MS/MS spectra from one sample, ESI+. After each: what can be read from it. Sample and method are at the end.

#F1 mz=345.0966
m/z=182.9919 h=4; m/z=287.0543 h=4 assignment=C15H11O6+ loss of C3H6O; m/z=312.0614 h=21 assignment=C17H12O6+•; m/z=315.0496 h=100 assignment=C16H11O7+ loss of C2H6; m/z=316.0524 h=14; m/z=330.0726 h=16 assignment=C17H14O7+•; m/z=345.0966 h=30 assignment=precursor
-> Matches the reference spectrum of Nevadensin. Formula C18H16O7, ion [M+H]+, structure COc1ccc(-c2cc(=O)c3c(O)c(OC)c(O)c(OC)c3o2)cc1. Stereochemistry is not determined. RT 5.8 min.

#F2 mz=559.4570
m/z=95.0859 h=35 assignment=C7H11+; m/z=97.1009 h=20 assignment=C7H13+; m/z=107.0852 h=19 assignment=C8H11+; m/z=109.1008 h=40 assignment=C8H13+; m/z=111.1169 h=14 assignment=C8H15+; m/z=119.0839 h=15 assignment=C9H11+; m/z=121.1011 h=36 assignment=C9H13+; m/z=123.1181 h=13; m/z=133.1008 h=23 assignment=C10H13+; m/z=135.1155 h=57 assignment=C10H15+; m/z=137.1320 h=13 assignment=C10H17+; m/z=139.1114 h=13 assignment=C9H15O+; m/z=147.1155 h=29 assignment=C11H15+; m/z=149.1326 h=16 assignment=C11H17+; m/z=151.1477 h=17 assignment=C11H19+; m/z=153.1264 h=15 assignment=C10H17O+; m/z=161.1311 h=20 assignment=C12H17+; m/z=165.1274 h=14 assignment=C11H17O+; m/z=175.1469 h=18 assignment=C13H19+; m/z=217.1946 h=81 assignment=C16H25+; m/z=218.2010 h=20; m/z=235.2056 h=100 assignment=C16H27O+; m/z=236.2090 h=21; m/z=253.2164 h=59 assignment=C16H29O2+; m/z=469.4030 h=25 assignment=C32H53O2+ loss of H10O5; m/z=487.4142 h=72 assignment=C32H55O3+ loss of H8O4; m/z=488.4176 h=22; m/z=505.4241 h=33 assignment=C32H57O4+ loss of 3 H2O
-> C32H63O7+; most likely C32H62O7 as [M+H]+. No structure assigned. Estimated probability 0.94. RT 7.4 min.
Chance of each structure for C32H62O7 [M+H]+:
- O=C(O)CCCCCCCCC(O)CCCCCCOC(=O)CCCCCCCCC(O)CCCCCCO 0.17
- O=C(O)CCCCCCCCC(CCCCCCO)OC(=O)CCCCCCCCC(O)CCCCCCO 0.06
- something else 0.77

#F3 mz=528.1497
m/z=139.0366 h=18; m/z=153.0179 h=13 assignment=C7H5O4+; m/z=163.0388 h=9 assignment=C9H7O3+; m/z=163.0739 h=7 assignment=C10H11O2+; m/z=165.0522 h=7; m/z=179.0338 h=5 assignment=C9H7O4+; m/z=179.0727 h=9; m/z=190.0860 h=23 assignment=C11H12NO2+; m/z=191.0688 h=64 assignment=C11H11O3+; m/z=196.0957 h=7 assignment=C10H14NO3+; m/z=203.0689 h=5 assignment=C12H11O3+; m/z=205.0500 h=12 assignment=C11H9O4+; m/z=208.0961 h=100 assignment=C11H14NO3+; m/z=209.0988 h=18; m/z=323.0924 h=6 assignment=C19H15O5+; m/z=333.0904 h=12 assignment=C24H13O2+; m/z=340.1155 h=5 assignment=C19H18NO5+; m/z=341.1029 h=19; m/z=342.1110 h=9 assignment=C22H16NO3+; m/z=358.1288 h=15 assignment=C19H20NO6+; m/z=376.1273 h=6; m/z=528.1453 h=6 assignment=precursor
-> C26H26NO11+; most likely C26H25NO11 as [M+H]+. No structure assigned. Class: Flavonoids. Estimated probability 0.99. RT 2.9 min.
Chance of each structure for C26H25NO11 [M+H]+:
- O=C(OC1Cc2c(O)cc(O)c(C3CCCN3)c2OC1c1cc(O)c(O)c(O)c1)c1cc(O)c(O)c(O)c1 (in silico) 0.16
- O=C(OC1Cc2c(cc(O)c(C3CCCN3)c2O)OC1c1cc(O)c(O)c(O)c1)c1cc(O)c(O)c(O)c1 (in silico) 0.04
- something else 0.80

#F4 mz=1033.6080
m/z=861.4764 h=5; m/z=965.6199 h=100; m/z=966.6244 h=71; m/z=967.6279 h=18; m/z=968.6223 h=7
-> No confident match or formula. RT 10.7 min.

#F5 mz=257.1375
m/z=103.0548 h=12 assignment=C8H7+; m/z=105.0696 h=10 assignment=C8H9+; m/z=114.1009 h=4; m/z=122.0362 h=6; m/z=131.0489 h=100 assignment=C9H7O+; m/z=133.0621 h=13; m/z=137.0593 h=57 assignment=C8H9O2+; m/z=138.0645 h=4; m/z=165.0936 h=3; m/z=202.1250 h=7
-> C13H21O5+; most likely C13H20O5 as [M+H]+. No structure assigned. Estimated probability 0.97. RT 3.0 min.
Chance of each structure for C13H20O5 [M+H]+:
- 2-[4-(3-Hydroxypropyl)-2-methoxyphenoxy]-1,3-propanediol, COc1cc(CCCO)ccc1OC(CO)CO 0.38
- COc1cc(CCC(O)CC(O)CO)ccc1O (in silico) 0.07
- 6-(3-hydroxy-4-methoxyphenyl)hexane-1,2,4-triol, COc1ccc(CCC(O)CC(O)CO)cc1O 0.03
- something else 0.52

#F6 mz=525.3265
m/z=81.0693 h=3; m/z=83.0852 h=4 assignment=C6H11+; m/z=95.0845 h=5 assignment=C7H11+; m/z=97.1008 h=6 assignment=C7H13+; m/z=109.1013 h=4 assignment=C8H13+; m/z=119.0843 h=4; m/z=121.1006 h=6 assignment=C9H13+; m/z=123.1164 h=6 assignment=C9H15+; m/z=133.1012 h=4 assignment=C10H13+; m/z=135.1151 h=8; m/z=139.1107 h=5 assignment=C9H15O+; m/z=147.1156 h=7 assignment=C11H15+; m/z=151.1102 h=6 assignment=C10H15O+; m/z=153.1243 h=3; m/z=161.1308 h=8 assignment=C12H17+; m/z=165.1283 h=4; m/z=179.1417 h=5 assignment=C12H19O+; m/z=193.1918 h=3; m/z=217.1953 h=17 assignment=C16H25+; m/z=218.1980 h=5; m/z=235.2049 h=20 assignment=C16H27O+; m/z=236.2094 h=5; m/z=253.2172 h=10 assignment=C16H29O2+; m/z=254.2188 h=4; m/z=309.2435 h=4; m/z=327.2519 h=100 assignment=C19H35O4+; m/z=328.2553 h=20; m/z=345.2628 h=5 assignment=C19H37O5+
-> C25H49O11+; most likely C25H48O11 as [M+H]+. No structure assigned. Estimated probability 0.97. RT 4.6 min.

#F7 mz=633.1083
m/z=139.0394 h=10 assignment=C7H7O3+; m/z=151.0414 h=3; m/z=153.0169 h=20 assignment=C7H5O4+; m/z=163.0379 h=4; m/z=165.0159 h=30; m/z=177.0190 h=3; m/z=183.0290 h=3; m/z=191.0352 h=6; m/z=205.0123 h=9; m/z=205.0478 h=6 assignment=C11H9O4+; m/z=221.0453 h=8 assignment=C11H9O5+; m/z=233.0457 h=18; m/z=235.0245 h=6 assignment=C11H7O6+; m/z=249.0386 h=17 assignment=C12H9O6+; m/z=267.0469 h=25; m/z=268.0547 h=4; m/z=277.0326 h=27 assignment=C13H9O7+; m/z=278.0341 h=6; m/z=279.0455 h=3; m/z=295.0426 h=43 assignment=C13H11O8+; m/z=296.0459 h=10; m/z=313.0553 h=100 assignment=C13H13O9+; m/z=314.0590 h=12; m/z=315.0573 h=4; m/z=463.0847 h=8 assignment=C21H19O12+
-> C28H25O17+; most likely C28H24O17 as [M+H]+. No structure assigned. Estimated probability 0.96. RT 1.8 min.
Chance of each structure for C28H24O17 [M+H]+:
- O=C(OC1Cc2c(O)cc3c(c2OC1c1cc(O)c(O)c(O)c1)C1(O)C(=O)OC(C(O)CO)C1(O)O3)c1cc(O)c(O)c(O)c1 0.37
- O=C1OC(C(O)COc2c(O)cc(O)c3c2OC(c2cc(O)c(O)c(O)c2)C(OC(=O)c2cc(O)c(O)c(O)c2)C3)C(O)=C1O 0.03
- something else 0.60

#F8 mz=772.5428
m/z=184.0727 h=100 assignment=C5H15NO4P+; m/z=185.0751 h=9; m/z=195.0061 h=11; m/z=335.2626 h=7; m/z=704.6187 h=14; m/z=756.5521 h=5; m/z=757.5471 h=5; m/z=770.5075 h=36; m/z=771.0143 h=42; m/z=772.5444 h=14 assignment=precursor
-> [M+H]+ of PC 34:3;O, C42H78NO9P. Estimated probability 0.94. RT 10.2 min.

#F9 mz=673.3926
m/z=165.0907 h=7 assignment=C10H13O2+; m/z=185.0362 h=2; m/z=511.3399 h=11; m/z=512.3411 h=4; m/z=671.3025 h=2; m/z=673.3945 h=100 assignment=precursor
-> C36H58NaO10+; most likely C36H58O10 as [M+Na]+. No structure assigned. Class: Prenol lipids. Estimated probability 0.93. RT 5.1 min.
Chance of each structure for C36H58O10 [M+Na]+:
- Pedunculoside, CC1CCC2(C(=O)OC3OC(CO)C(O)C(O)C3O)CCC3(C)C(=CCC4C5(C)CCC(O)C(C)(CO)C5CCC43C)C2C1(C)O 0.07
- CC1C(CO)CCC2(C(=O)OC3OC(CO)C(O)C(O)C3O)CCC3(C)C(=CCC4C5(C)CC(O)C(O)C(C)(C)C5CCC43C)C12 0.04
- Rosamultin, CC1CCC2(C(=O)OC3OC(CO)C(O)C(O)C3O)CCC3(C)C(=CCC4C5(C)CC(O)C(O)C(C)(C)C5CCC43C)C2C1(C)O 0.03
- something else 0.86

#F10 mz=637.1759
m/z=81.0335 h=6 assignment=C5H5O+; m/z=83.0494 h=4 assignment=C5H7O+; m/z=85.0286 h=9 assignment=C4H5O2+; m/z=97.0286 h=8 assignment=C5H5O2+; m/z=99.0435 h=5 assignment=C5H7O2+; m/z=103.0386 h=3; m/z=109.0281 h=35 assignment=C6H5O2+; m/z=111.0438 h=8 assignment=C6H7O2+; m/z=127.0385 h=70 assignment=C6H7O3+; m/z=128.0414 h=6; m/z=145.0489 h=19 assignment=C6H9O4+; m/z=169.0491 h=13 assignment=C8H9O4+; m/z=187.0596 h=77 assignment=C8H11O5+; m/z=188.0635 h=8; m/z=205.0701 h=36 assignment=C8H13O6+; m/z=206.0739 h=3; m/z=287.0547 h=100 assignment=C15H11O6+; m/z=288.0583 h=18
-> Ion formula C29H33O16+; adduct and structure open. Estimated probability 0.98. RT 4.5 min.

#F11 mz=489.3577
m/z=107.0852 h=8 assignment=C8H11+; m/z=121.1025 h=8; m/z=123.0794 h=35 assignment=C8H11O+; m/z=125.0993 h=6; m/z=135.1164 h=6 assignment=C10H15+; m/z=147.1181 h=18; m/z=173.1314 h=17 assignment=C13H17+; m/z=191.1774 h=7 assignment=C14H23+; m/z=201.1631 h=26 assignment=C15H21+; m/z=202.1653 h=6; m/z=217.1554 h=5; m/z=219.1737 h=100 assignment=C15H23O+; m/z=220.1772 h=18; m/z=271.1998 h=6; m/z=339.2725 h=5; m/z=407.3286 h=8 assignment=C29H43O+ loss of CH6O4; m/z=425.3395 h=17 assignment=C29H45O2+ loss of CH2O2 + H2O; m/z=426.3479 h=12 assignment=C29H46O2+•; m/z=435.3221 h=11 assignment=C30H43O2+ loss of 3 H2O; m/z=453.3387 h=8; m/z=487.3328 h=7
-> Ion formula C30H49O5+; adduct and structure open. Estimated probability 0.99. RT 7.8 min.
Chance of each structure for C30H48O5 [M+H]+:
- euscaphic acid, CC1CCC2(C(=O)O)CCC3(C)C(=CCC4C5(C)CC(O)C(O)C(C)(C)C5CCC43C)C2C1(C)O 0.16
- CC(CC(O)C(C)(C)C(=O)O)C1=C2CC(O)C3C4(C)CCC(=O)C(C)(C)C4CCC3(C)C2(C)CC1 0.10
- CC1(C)CCC2(C(=O)O)CCC3(C)C4(C)CCC5C(C)(C)C(O)CCC5(C)C4C(=O)CC3(O)C2C1 0.04
- something else 0.70

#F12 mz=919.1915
m/z=153.0175 h=13 assignment=C7H5O4+; m/z=287.0537 h=8; m/z=303.0463 h=4 assignment=C13H12NaO7+; m/z=309.0356 h=4 assignment=C15H10NaO6+; m/z=471.0896 h=100; m/z=472.0932 h=21; m/z=473.0942 h=5
-> Ion formula C42H40NaO22+; adduct and structure open. Estimated probability 0.98. RT 4.0 min.

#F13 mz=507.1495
m/z=137.0567 h=4; m/z=312.0628 h=10; m/z=315.0490 h=27 assignment=C16H11O7+; m/z=316.0548 h=4; m/z=330.0724 h=14 assignment=C17H14O7+•; m/z=331.0758 h=4; m/z=345.0967 h=100 assignment=C18H17O7+; m/z=346.1010 h=25; m/z=347.1005 h=3
-> C24H27O12+; most likely C24H26O12 as [M+H]+. No structure assigned. Estimated probability 0.97. RT 4.8 min.

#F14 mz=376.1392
m/z=139.0380 h=32 assignment=C7H7O3+; m/z=161.0601 h=6 assignment=C10H9O2+; m/z=163.0713 h=8; m/z=173.0584 h=11 assignment=C11H9O2+; m/z=179.0698 h=9 assignment=C10H11O3+; m/z=181.0531 h=5; m/z=190.0843 h=26 assignment=C11H12NO2+; m/z=191.0695 h=100 assignment=C11H11O3+; m/z=192.0728 h=10; m/z=195.0770 h=5; m/z=203.0717 h=9; m/z=208.0956 h=96 assignment=C11H14NO3+; m/z=209.0984 h=9; m/z=341.0997 h=8 assignment=C19H17O6+ loss of H2O + NH3; m/z=358.1255 h=6 assignment=C19H20NO6+ loss of H2O
-> C19H22NO7+; most likely C19H21NO7 as [M+H]+. No structure assigned. Estimated probability 0.99. RT 2.6 min.

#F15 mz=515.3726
m/z=399.2903 h=14 assignment=C26H39O3+; m/z=415.2806 h=11 assignment=C26H39O4+; m/z=483.3519 h=19; m/z=497.3590 h=17 assignment=C32H49O4+ loss of H2O; m/z=513.3544 h=100; m/z=515.3656 h=84 assignment=precursor
-> Level 4: C32H51O5+. RT 7.4 min.

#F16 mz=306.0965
m/z=111.0428 h=4; m/z=120.0804 h=5 assignment=C8H10N+; m/z=122.0590 h=14 assignment=C7H8NO+; m/z=123.0438 h=5 assignment=C7H7O2+; m/z=132.0806 h=8 assignment=C9H10N+; m/z=133.0306 h=4; m/z=138.0557 h=12 assignment=C7H8NO2+; m/z=139.0388 h=43 assignment=C7H7O3+; m/z=150.0543 h=4; m/z=151.0390 h=6 assignment=C8H7O3+; m/z=163.0387 h=7 assignment=C9H7O3+; m/z=168.0655 h=100 assignment=C8H10NO3+; m/z=169.0672 h=10; m/z=264.1217 h=3; m/z=306.0967 h=38 assignment=precursor
-> C15H16NO6+; most likely C15H15NO6 as [M+H]+. No structure assigned. Estimated probability 0.95. RT 0.5 min.
Chance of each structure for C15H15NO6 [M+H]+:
- Nc1c(O)cc(C2Oc3cc(O)cc(O)c3CC2O)cc1O 0.15
- Nc1cc(C2Oc3cc(O)cc(O)c3CC2O)cc(O)c1O (in silico) 0.04
- something else 0.81

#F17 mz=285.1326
m/z=69.0342 h=4; m/z=81.0339 h=7 assignment=C5H5O+; m/z=85.0290 h=100 assignment=C4H5O2+; m/z=87.0433 h=5 assignment=C4H7O2+; m/z=91.0387 h=4 assignment=C3H7O3+; m/z=97.0288 h=41 assignment=C5H5O2+; m/z=99.0434 h=9; m/z=101.0250 h=4; m/z=105.0696 h=34 assignment=C8H9+; m/z=109.0283 h=29 assignment=C6H5O2+; m/z=115.0389 h=7 assignment=C5H7O3+; m/z=117.0708 h=4; m/z=119.0854 h=7 assignment=C9H11+; m/z=127.0383 h=72 assignment=C6H7O3+; m/z=128.0417 h=5; m/z=128.0618 h=5; m/z=129.0698 h=7 assignment=C10H9+; m/z=139.0383 h=6; m/z=143.0846 h=8; m/z=145.0495 h=70 assignment=C6H9O4+; m/z=153.0689 h=4 assignment=C12H9+; m/z=163.0602 h=13
-> Tentative: Phenylethyl 2-Glucoside (C14H20O6, [M+H]+), OCC1OC(OCCc2ccccc2)C(O)C(O)C1O, or a close isomer. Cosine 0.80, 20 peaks. RT 3.3 min.

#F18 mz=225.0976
m/z=113.0351 h=3; m/z=124.0254 h=7; m/z=125.0577 h=4; m/z=126.0443 h=4; m/z=138.0290 h=6 assignment=C5H4N3O2+ loss of C4H9NO; m/z=139.0722 h=4; m/z=152.0448 h=21 assignment=C6H6N3O2+ loss of C3H7NO; m/z=153.0527 h=94 assignment=C6H7N3O2+•; m/z=166.0610 h=3; m/z=167.0661 h=5; m/z=168.0765 h=63 assignment=C7H10N3O2+ loss of C2H3NO; m/z=181.0705 h=6 assignment=C7H9N4O2+ loss of C2H4O; m/z=182.0806 h=5; m/z=210.0742 h=100 assignment=C8H10N4O3+•; m/z=211.0789 h=5; m/z=225.0978 h=68 assignment=precursor
-> C9H13N4O3+; most likely C9H12N4O3 as [M+H]+. No structure assigned. Estimated probability 0.99. RT 1.7 min.
Chance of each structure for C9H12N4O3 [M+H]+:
- Theacrine, Cn1c(=O)c2c(n(C)c1=O)n(C)c(=O)n2C 0.30
- 8-methoxy-1,3,9-trimethylpurine-2,6-dione, COc1nc2c(=O)n(C)c(=O)n(C)c2n1C 0.14
- 8-methoxy-1,3,7-trimethylpurine-2,6-dione, COc1nc2c(c(=O)n(C)c(=O)n2C)n1C 0.10
- 6,8-dimethoxy-3,9-dimethylpurin-2-one, COc1nc(=O)n(C)c2c1nc(OC)n2C 0.04
- something else 0.42

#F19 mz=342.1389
m/z=85.0287 h=6 assignment=C4H5O2+; m/z=96.0443 h=5 assignment=C5H6NO+; m/z=97.0278 h=5 assignment=C5H5O2+; m/z=126.0564 h=6; m/z=127.0384 h=8 assignment=C6H7O3+; m/z=138.0549 h=8 assignment=C7H8NO2+; m/z=144.0650 h=12 assignment=C6H10NO3+; m/z=150.0537 h=5 assignment=C8H8NO2+; m/z=156.0642 h=10 assignment=C7H10NO3+; m/z=162.0754 h=21 assignment=C6H12NO4+; m/z=168.0632 h=5; m/z=174.0746 h=27 assignment=C7H12NO4+; m/z=180.0639 h=4; m/z=186.0742 h=14 assignment=C8H12NO4+; m/z=198.0738 h=7; m/z=204.0856 h=8 assignment=C8H14NO5+; m/z=210.0764 h=4 assignment=C10H12NO4+; m/z=216.0857 h=9 assignment=C9H14NO5+; m/z=222.0726 h=4; m/z=228.0830 h=7; m/z=240.0869 h=24 assignment=C11H14NO5+; m/z=242.1029 h=4 assignment=C11H16NO5+; m/z=270.0967 h=8 assignment=C12H16NO6+ loss of H8O4; m/z=288.1070 h=51 assignment=C12H18NO7+ loss of 3 H2O; m/z=289.1101 h=7; m/z=306.1174 h=100 assignment=C12H20NO8+ loss of 2 H2O; m/z=307.1179 h=7; m/z=324.1282 h=21 assignment=C12H22NO9+ loss of H2O
-> C12H24NO10+; most likely C12H23NO10 as [M+H]+. No structure assigned. Estimated probability 0.97. RT 0.2 min.

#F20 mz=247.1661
m/z=107.0600 h=9 assignment=C6H7N2+; m/z=124.0861 h=100 assignment=C6H10N3+; m/z=125.0865 h=5; m/z=148.0852 h=25; m/z=163.0861 h=4; m/z=165.1116 h=10; m/z=190.0974 h=3; m/z=206.1404 h=3; m/z=245.1538 h=3
-> Ion formula C12H19N6+; adduct and structure open. This ion alone may not settle the call. Estimated probability 0.93. RT 13.1 min.

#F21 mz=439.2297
m/z=107.0480 h=5 assignment=C7H7O+; m/z=139.0394 h=4 assignment=C7H7O3+; m/z=153.0217 h=3; m/z=167.0314 h=2 assignment=C6H8NaO4+; m/z=201.0364 h=5 assignment=C6H10NaO6+; m/z=203.0554 h=2 assignment=C8H11O6+; m/z=259.1674 h=8 assignment=C15H24NaO2+; m/z=260.1688 h=3; m/z=261.1816 h=24 assignment=C15H26NaO2+; m/z=262.1854 h=5; m/z=277.1747 h=4 assignment=C15H26NaO3+; m/z=278.1777 h=2; m/z=439.2304 h=100 assignment=precursor
-> C21H36NaO8+; most likely C21H36O8 as [M+Na]+. No structure assigned. Estimated probability 0.95. RT 4.3 min.

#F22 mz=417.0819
m/z=123.0433 h=3; m/z=127.0368 h=3; m/z=139.0382 h=19 assignment=C7H7O3+; m/z=153.0175 h=100 assignment=C7H5O4+; m/z=154.0217 h=8; m/z=163.0367 h=4; m/z=165.0172 h=3; m/z=173.0583 h=5 assignment=C11H9O2+; m/z=177.0538 h=6 assignment=C10H9O3+; m/z=191.0671 h=9; m/z=201.0522 h=14; m/z=202.0572 h=5; m/z=203.0663 h=4; m/z=205.0497 h=5 assignment=C11H9O4+; m/z=219.0658 h=6 assignment=C12H11O4+; m/z=221.0409 h=5; m/z=229.0502 h=9 assignment=C13H9O4+; m/z=247.0594 h=23 assignment=C13H11O5+
-> Ion formula C20H17O10+; adduct and structure open. Estimated probability 0.99. RT 3.6 min.

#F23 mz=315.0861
m/z=168.0049 h=16 assignment=C7H4O5+•; m/z=186.0150 h=4; m/z=300.0620 h=100 assignment=C16H12O6+•; m/z=301.0649 h=13; m/z=315.0860 h=19 assignment=precursor
-> Level 2: Pectolinarigenin | C17H14O6 | [M+H]+ | COc1ccc(-c2cc(=O)c3c(O)c(OC)c(O)cc3o2)cc1 Could also be Velutin (COc1cc(O)c2c(=O)cc(-c3ccc(O)c(OC)c3)oc2c1). RT 5.8 min.

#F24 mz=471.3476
m/z=95.0845 h=5 assignment=C7H11+; m/z=105.0719 h=4; m/z=119.0842 h=6 assignment=C9H11+; m/z=121.1016 h=3; m/z=123.0802 h=16 assignment=C8H11O+; m/z=133.1003 h=7 assignment=C10H13+; m/z=135.0785 h=3; m/z=135.1167 h=4 assignment=C10H15+; m/z=145.1017 h=4; m/z=147.1152 h=12 assignment=C11H15+; m/z=161.1305 h=3; m/z=163.1469 h=3; m/z=173.1318 h=25 assignment=C13H17+; m/z=174.1335 h=3; m/z=175.1478 h=100 assignment=C13H19+; m/z=176.1504 h=14; m/z=191.1414 h=5 assignment=C13H19O+; m/z=201.1255 h=5 assignment=C14H17O+; m/z=201.1632 h=12 assignment=C15H21+; m/z=219.1404 h=8; m/z=219.1743 h=52 assignment=C15H23O+; m/z=220.1797 h=11; m/z=453.3352 h=4; m/z=471.3442 h=12 assignment=precursor
-> Ion formula C30H47O4+; adduct and structure open. Estimated probability 0.99. RT 7.8 min.

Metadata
Source given for the study: food metagenome
MS platform: maXis
Material: food and beverage
Extract: ethanol
Method: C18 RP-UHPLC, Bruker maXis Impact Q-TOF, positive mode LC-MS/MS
Dataset: Global Foodomics dataset 3500
